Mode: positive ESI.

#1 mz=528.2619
# High (50-100%)
412.286 [C23H42NO3S+ (loss of C3O5)]	413.287 [C23H41O6+ (loss of C3HNO2S)]
# Mid (10-50%)
89.059 [C4H9O2+]	115.074	133.087	166.091	177.110	319.248 [C17H35O5+]	337.247	526.290
Call: The ion is C26H42NO8S+. Likely class: Steroids and steroid derivatives. tR 3.9 min.

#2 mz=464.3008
# High (50-100%)
335.237 [C24H31O+ (loss of C2H11NO5)]	428.279 [C26H38NO4+ (loss of 2 H2O)]	446.290 [C26H40NO5+ (loss of H2O)]
# Mid (10-50%)
227.142 [C16H19O+]	317.226 [C24H29+ (loss of C2H13NO6)]	336.239	353.247 [C24H33O2+ (loss of C2H9NO4)]	410.269 [C26H36NO3+ (loss of 3 H2O)]	429.281	447.292
Call: The ion is C26H42NO6+. Likely class: Steroids and steroid derivatives. tR 4.1 min.

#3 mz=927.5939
# High (50-100%)
335.236 [C24H31O+]	428.279 [C26H38NO4+]	446.289 [C26H40NO5+]	464.300 [C26H42NO6+]
# Mid (10-50%)
336.241	353.247 [C24H33O2+]	410.270	447.295	465.303	927.597 [C52H83N2O12+ (precursor)]
Call: The ion is C52H83N2O12+. Likely class: Steroids and steroid derivatives. tR 4.1 min.

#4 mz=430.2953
# High (50-100%)
412.285 [C26H38NO3+ (loss of H2O)]
# Mid (10-50%)
158.081 [C7H12NO3+]	227.143 [C16H19O+]	319.242 [C24H31+ (loss of C2H9NO4)]	337.253 [C24H33O+ (loss of C2H7NO3)]	338.255	413.288	430.296 [C26H40NO4+ (precursor)]
# Low (0-10%)
199.148 [C15H19+]	209.133 [C16H17+]
Call: The ion is C26H40NO4+. Likely class: Steroids and steroid derivatives. tR 4.4 min.

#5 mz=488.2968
# High (50-100%)
488.298 [C26H43NNaO6+ (precursor)]
# Mid (10-50%)
412.285 [C26H38NO3+ (loss of H5NaO3)]
# Low (0-10%)
319.242 [C24H31+ (loss of C2H12NNaO6)]	337.252 [C24H33O+ (loss of C2H10NNaO5)]	413.272	430.299	470.289 [C26H41NNaO5+ (loss of H2O)]	485.289	485.794	486.259
Call: glycocholic acid, CC(CCC(=O)NCC(=O)O)C1CCC2C3C(O)CC4CC(O)CCC4(C)C3CC(O)C12C or a close isomer (C26H43NO6, [M+Na]+). Likely class: Steroids and steroid derivatives. tR 4.4 min.
Ranked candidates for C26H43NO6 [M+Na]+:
glycocholic acid, CC(CCC(=O)NCC(=O)O)C1CCC2C3C(O)CC4CC(O)CCC4(C)C3CC(O)C12C: 0.27
CC(CCC(=O)NCC(=O)O)C1CCC2C3(O)CCC4CC(O)CCC4(C)C3CC(O)C12C: 0.07
something else: 0.66

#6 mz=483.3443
# High (50-100%)
412.286 [C26H38NO3+ (loss of H9NO3)]	430.294 [C26H40NO4+ (loss of 2 H2O + NH3)]	466.317 [C26H44NO6+ (loss of NH3)]
# Mid (10-50%)
159.116 [C12H15+]	319.241 [C24H31+ (loss of C2H16N2O6)]	337.254 [C24H33O+ (loss of C2H14N2O5)]	413.286	431.305 [C26H41NO4+•]	448.309	467.317
Call: glycocholic acid, CC(CCC(=O)NCC(=O)O)C1CCC2C3C(O)CC4CC(O)CCC4(C)C3CC(O)C12C or a close isomer (C26H43NO6, [M+NH4]+). Likely class: Steroids and steroid derivatives. tR 4.4 min.
Ranked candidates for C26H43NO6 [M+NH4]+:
glycocholic acid, CC(CCC(=O)NCC(=O)O)C1CCC2C3C(O)CC4CC(O)CCC4(C)C3CC(O)C12C: 0.45
CC(CCC(=O)NCC(=O)O)C1CCC2C3(O)CCC4CC(O)CCC4(C)C3CC(O)C12C: 0.07
CC(CCC(=O)NCC(=O)O)C1CCC2C3CC(O)C4CC(O)CCC4(C)C3CC(O)C12C: 0.04
something else: 0.44

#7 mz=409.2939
# High (50-100%)
355.263 [C24H35O2+ (loss of 3 H2O)]
# Mid (10-50%)
119.083	161.132 [C12H17+]	165.128	181.113	191.144 [C13H19O+]	356.262	373.272 [C24H37O3+ (loss of 2 H2O)]	374.279 [C24H38O3+•]
# Low (0-10%)
337.247
Call: The ion is C24H41O5+. Likely class: Steroids and steroid derivatives. tR 4.7 min.
Ranked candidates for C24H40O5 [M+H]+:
Muricholic acid, CC(CCC(=O)O)C1CCC2C3C(O)C(O)C4CC(O)CCC4(C)C3CCC12C: 0.07
cholic acid, CC(CCC(=O)O)C1CCC2C3C(O)CC4CC(O)CCC4(C)C3CC(O)C12C: 0.03
something else: 0.90

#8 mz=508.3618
# High (50-100%)
454.331 [C29H44NO3+ (loss of 3 H2O)]	472.340 [C29H46NO4+ (loss of 2 H2O)]
# Mid (10-50%)
379.299 [C27H39O+ (loss of C2H11NO5)]	455.336	473.345	490.354 [C29H48NO5+ (loss of H2O)]
# Low (0-10%)
159.116 [C12H15+]	380.304	456.337	508.368 [C29H50NO6+ (precursor)]
Call: Ion C29H50NO6+, likely [M+H]+ of C29H49NO6; structure open. Likely class: Steroids and steroid derivatives. tR 5.1 min.

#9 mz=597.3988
# High (50-100%)
367.335 [C27H43+]
# Mid (10-50%)
81.068	141.019 [C6H5O4+]	368.336	385.345 [C27H45O+]	543.369 [C33H51O6+ (loss of 3 H2O)]	561.378 [C33H53O7+ (loss of 2 H2O)]	562.382 [C33H54O7+•]
# Low (0-10%)
159.029 [C6H7O5+]	595.283
Call: The ion is C33H57O9+. Likely class: Steroids and steroid derivatives. tR 5.5 min.

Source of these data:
Sample origin: Homo sapiens
MS platform: maXis
Study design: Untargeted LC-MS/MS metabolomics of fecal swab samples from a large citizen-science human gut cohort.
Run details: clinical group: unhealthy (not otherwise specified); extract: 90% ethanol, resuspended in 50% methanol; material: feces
Title: AmericanGut3K dataset
Accession: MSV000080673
